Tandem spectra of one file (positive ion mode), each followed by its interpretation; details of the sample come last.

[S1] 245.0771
191.045   100 C9H7N2O3+; 209.056   100 C9H9N2O4+; 125.035   93 C5H5N2O2+; 155.045   63 C6H7N2O3+; 179.045   38 C8H7N2O3+; 167.045   34 C7H7N2O3+; 113.035   33; 163.050   31 C8H7N2O2+; 148.039   16 C8H6NO2+; 120.044   12 C7H6NO+; 166.050   12 C8H8NO3+; 100.040   12 C4H6NO2+; 151.050   11 C7H7N2O2+; 139.050   10 C6H7N2O2+
What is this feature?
[M+H]+, C9H12N2O6, OCC1OC(c2cnc(O)nc2O)C(O)C1O, Pseudouridine [level 2]. Eluted at 0.5 min.

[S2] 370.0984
177.040   100 C6H9O6+; 141.018   64 C6H5O4+; 95.013   58 C5H3O2+; 85.029   13 C4H5O2+; 129.018   11 C5H5O4+; 113.023   7 C5H5O3+; 97.029   4 C5H5O2+; 159.029   3
Which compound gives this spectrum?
Ion formula C12H20NO12+; adduct and structure open. Eluted at 0.5 min.

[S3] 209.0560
125.035   100 C5H5N2O2+; 191.045   72 C9H7N2O3+; 209.056   41 C9H9N2O4+ precursor; 163.051   33 C8H7N2O2+; 167.045   28 C7H7N2O3+; 100.039   21 C4H6NO2+; 148.040   15 C8H6NO2+; 166.049   12 C8H8NO3+; 139.050   12 C6H7N2O2+; 120.045   10 C7H6NO+; 92.050   5 C6H6N+; 162.056   5; 138.055   5 C7H8NO2+; 153.066   5 C7H9N2O2+
What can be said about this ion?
Ion formula C9H9N2O4+; adduct and structure open. Eluted at 0.5 min.

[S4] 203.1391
141.139   100 C8H17N2+; 100.076   57 C5H10NO+; 102.092   48 C5H12NO+; 203.139   38 C9H19N2O3+ precursor; 103.095   38; 86.097   32 C5H12N+; 186.113   17 C9H16NO3+; 84.081   15 C5H10N+; 129.103   12 C6H13N2O+; 126.091   12 C7H12NO+; 114.092   10 C6H12NO+; 116.071   7 C5H10NO2+; 142.050   7; 143.118   6 C7H15N2O+
Identity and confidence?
Ion C9H19N2O3+, likely [M+H]+ of C9H18N2O3; structure open. Eluted at 0.6 min.

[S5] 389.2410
389.246   100; 147.113   72 C6H15N2O2+; 129.102   69 C6H13N2O+; 371.230   66 C17H31N4O5+; 84.081   65 C5H10N+; 130.087   58 C6H12NO2+; 86.097   48 C5H12N+; 215.140   39 C10H19N2O3+; 175.119   26 C6H15N4O2+; 197.129   19 C10H17N2O2+; 187.144   17 C9H19N2O2+; 187.108   11 C8H15N2O3+; 260.197   11 C12H26N3O3+; 258.146   11 C11H20N3O4+
Best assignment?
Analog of glutaminylleucyllysine (CC(C)CC(NC(=O)C(N)CCC(N)=O)C(=O)NC(CCCCN)C(=O)O); mass difference +0.9840, +O -HN. So [M+H]+ of C17H32N4O6. Reads as NH replaced by O (such as amide to acid). The scaffold is a hypothesis. Eluted at 0.6 min.

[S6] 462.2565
462.254   100 C19H36N5O8+ precursor; 86.097   93 C5H12N+; 147.113   72 C6H15N2O2+; 260.197   70 C12H26N3O3+; 129.102   55 C6H13N2O+; 84.081   44 C5H10N+; 130.086   44 C6H12NO2+; 159.113   25 C7H15N2O2+; 203.066   19 C7H11N2O5+; 258.109   18 C10H16N3O5+; 220.093   12 C7H14N3O5+; 215.140   12 C10H19N2O3+; 201.123   12 C9H17N2O3+; 241.082   11 C10H13N2O5+
Best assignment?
Ion C19H36N5O8+, likely [M+H]+ of C19H35N5O8; structure open. Eluted at 0.6 min.

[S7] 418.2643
418.267   100 C18H36N5O6+ precursor; 86.097   55 C5H12N+; 147.113   34 C6H15N2O2+; 129.102   33 C6H13N2O+; 84.081   26 C5H10N+; 130.087   23 C6H12NO2+; 187.145   13 C9H19N2O2+; 400.256   12 C18H34N5O5+; 204.134   12 C8H18N3O3+; 260.198   12 C12H26N3O3+; 143.118   10 C7H15N2O+; 160.109   8 C6H14N3O2+; 159.077   7 C6H11N2O3+; 110.072   6 C5H8N3+
Annotation?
Ion C18H36N5O6+, likely [M+H]+ of C18H35N5O6; structure open. Eluted at 0.6 min.

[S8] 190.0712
130.050   100 C5H8NO3+; 84.045   30 C4H6NO+; 148.061   16 C5H10NO4+; 102.055   16 C4H8NO2+; 144.066   3 C6H10NO3+; 172.061   3 C7H10NO4+
Best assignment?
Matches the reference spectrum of N-acetyl-dl-glutamic acid. Formula C7H11NO5, ion [M+H]+, structure CC(O)=NC(CCC(=O)O)C(=O)O. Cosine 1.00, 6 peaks. Eluted at 0.6 min.

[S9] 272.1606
173.092   100 C7H13N2O3+; 116.071   52 C5H10NO2+; 255.134   32 C12H19N2O4+; 272.161   32 C12H22N3O4+ precursor; 100.076   11 C5H10NO+; 157.097   10 C7H13N2O2+; 158.081   6 C7H12NO3+; 127.087   5 C6H11N2O+; 126.066   5 C5H8N3O+; 112.076   4; 140.071   4; 139.087   3; 197.128   2
Identity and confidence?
Ion C12H22N3O4+, likely [M+H]+ of C12H21N3O4; structure open. Eluted at 0.7 min.

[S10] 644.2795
235.119   100 C11H15N4O2+; 234.135   59; 331.152   54; 212.103   38 C9H14N3O3+; 110.071   37 C5H8N3+; 626.268   37 C34H34F2N7O3+; 136.076   17 C8H10NO+; 250.119   17; 217.109   15; 644.281   14 C34H36F2N7O4+ precursor; 507.223   13; 286.130   13; 167.082   10 C8H11N2O2+; 184.108   7
Best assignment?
C34H36F2N7O4+ fits the precursor and fragments; [M+H]+ of C34H35F2N7O4. Structure not assigned. Eluted at 0.7 min.

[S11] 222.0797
145.050   100 C6H9O4+; 205.053   26 C8H13O4S+; 85.029   23 C4H5O2+; 127.039   8 C6H7O3+; 99.044   5 C5H7O2+; 222.080   3 C8H16NO4S+ precursor
What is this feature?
Ion formula C8H16NO4S+; adduct and structure open. Eluted at 0.7 min.

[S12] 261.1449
86.097   100 C5H12N+; 148.061   30 C5H10NO4+; 261.145   17 C11H21N2O5+ precursor; 114.066   13; 130.050   8 C5H8NO3+; 156.066   4; 102.055   3 C4H8NO2+; 84.045   3 C4H6NO+; 84.081   2 C5H10N+
Annotation?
Level 3: C11H20N2O5 | [M+H]+ | Leu-Glu or isomer | CC(C)CC(N)C(=O)NC(CCC(=O)O)C(=O)O The isomer Isoleucylglutamate (CCC(C)C(N)C(=O)NC(CCC(=O)O)C(=O)O) fits about as well. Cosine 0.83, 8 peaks. Eluted at 0.7 min.

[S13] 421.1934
205.118   100 C8H17N2O4+; 187.108   72 C8H15N2O3+; 118.086   58 C5H12NO2+; 159.113   57 C7H15N2O2+; 181.061   28 C8H9N2O3+; 171.077   26 C7H11N2O3+; 367.161   23 C16H23N4O6+; 126.055   21 C6H8NO2+; 321.156   21; 84.045   18 C4H6NO+; 199.071   18 C8H11N2O4+; 141.102   17 C7H13N2O+; 286.104   16 C11H16N3O6+; 189.087   16 C7H13N2O4+
Identity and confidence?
Ion C16H29N4O9+, likely [M+H]+ of C16H28N4O9; structure open. Class: Polypeptides. Eluted at 0.7 min.
Chance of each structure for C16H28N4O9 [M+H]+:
- CC(C)C(NC(=O)C(CO)NC(=O)C(CO)NC(=O)C(N)CCC(=O)O)C(=O)O (in silico), p=0.23
- other, p=0.77

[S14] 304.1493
159.077   100 C6H11N2O3+; 141.066   88 C6H9N2O2+; 187.072   74 C7H11N2O4+; 118.086   42 C5H12NO2+; 86.097   33 C5H12N+; 102.055   25 C4H8NO2+; 124.039   21 C6H6NO2+; 84.045   16 C4H6NO+; 110.072   14 C5H8N3+; 96.045   11 C5H6NO+; 286.159   9; 111.075   9; 171.113   8 C8H15N2O2+; 183.113   7 C9H15N2O2+
Identity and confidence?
Ion C12H22N3O6+, likely [M+H]+ of C12H21N3O6; structure open. Eluted at 0.7 min.

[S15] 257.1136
257.114   100 C11H17N2O5+ precursor; 125.071   50 C6H9N2O+; 240.087   42 C11H14NO5+; 108.045   17 C6H6NO+; 149.023   6 C8H5O3+; 82.065   4 C5H8N+; 123.117   3 C9H15+; 84.081   3 C5H10N+; 184.097   2 C9H14NO3+; 97.029   2 C5H5O2+; 110.071   2; 86.097   2; 85.029   1; 115.039   1
Identity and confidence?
Ion formula C11H17N2O5+; adduct and structure open. Eluted at 0.7 min.

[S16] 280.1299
120.081   100 C8H10N+; 133.061   29 C4H9N2O3+; 263.103   13 C13H15N2O4+; 280.129   10 C13H18N3O4+ precursor; 165.055   4; 87.055   4; 235.181   2
Best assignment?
Ion formula C13H18N3O4+; adduct and structure open. Class: Carboxylic acids and derivatives. Eluted at 0.7 min.

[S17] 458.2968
244.166   100 C11H22N3O3+; 458.298   38 C21H40N5O6+ precursor; 230.114   32 C9H16N3O4+; 187.144   28 C9H19N2O2+; 129.102   22 C6H13N2O+; 147.113   18 C6H15N2O2+; 226.156   17 C11H20N3O2+; 84.081   15 C5H10N+; 130.087   6 C6H12NO2+; 187.109   5 C8H15N2O3+; 101.071   5 C4H9N2O+; 86.097   5 C5H12N+; 215.140   5 C10H19N2O3+; 209.130   4 C11H17N2O2+
Best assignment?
Ion formula C21H40N5O6+; adduct and structure open. Class: Polypeptides. Eluted at 0.7 min.

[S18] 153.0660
153.066   100 C7H9N2O2+ precursor; 136.039   13 C7H6NO2+; 92.050   3 C6H6N+; 110.060   2 C6H8NO+; 126.055   2 C6H8NO2+; 108.044   1 C6H6NO+; 122.024   1 C6H4NO2+
What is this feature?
[M+H]+ of C7H8N2O2: N1-Methyl-2-pyridone-5-carboxamide, Cn1cc(C(N)=O)ccc1=O. Eluted at 0.8 min.
Chance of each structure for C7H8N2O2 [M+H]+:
- N1-Methyl-2-pyridone-5-carboxamide, Cn1cc(C(N)=O)ccc1=O, p=0.95
- other, p=0.05

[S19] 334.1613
201.124   100 C9H17N2O3+; 86.097   28 C5H12N+; 189.087   15 C7H13N2O4+; 217.082   15 C8H13N2O5+; 229.119   15 C10H17N2O4+; 171.077   11 C7H11N2O3+; 118.086   10 C5H12NO2+; 183.113   9 C9H15N2O2+; 141.102   6 C7H13N2O+; 129.066   5 C5H9N2O2+; 156.102   5 C8H14NO2+; 316.150   5 C13H22N3O6+; 173.129   4 C8H17N2O2+; 88.039   4
What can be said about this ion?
Ion C13H24N3O7+, likely [M+H]+ of C13H23N3O7; structure open. Eluted at 0.8 min.

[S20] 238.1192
123.055   100 C6H7N2O+; 238.121   33 C11H16N3O3+ precursor; 116.071   16 C5H10NO2+; 141.066   10 C6H9N2O2+; 220.096   9; 81.045   6 C4H5N2+; 95.061   4; 178.017   4; 124.039   3; 192.102   2; 210.066   2
What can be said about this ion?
Ion C11H16N3O3+, likely [M+H]+ of C11H15N3O3; structure open. Class: Carboxylic acids and derivatives. Eluted at 0.8 min.
Chance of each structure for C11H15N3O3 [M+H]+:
- O=C(O)C1CCCN1C(=O)CCc1c[nH]cn1 (in silico), p=0.21
- other, p=0.79

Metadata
Sample origin: Mus musculus
MS platform: Q Exactive
Preparation in this study: Fecal extracts analysed by untargeted LC-MS/MS on a Q Exactive.
Treatment: BSH active (BSH+)
Material: feces
Medium: high-fat diet
Project: BSH diet mouse fecal QE
Repository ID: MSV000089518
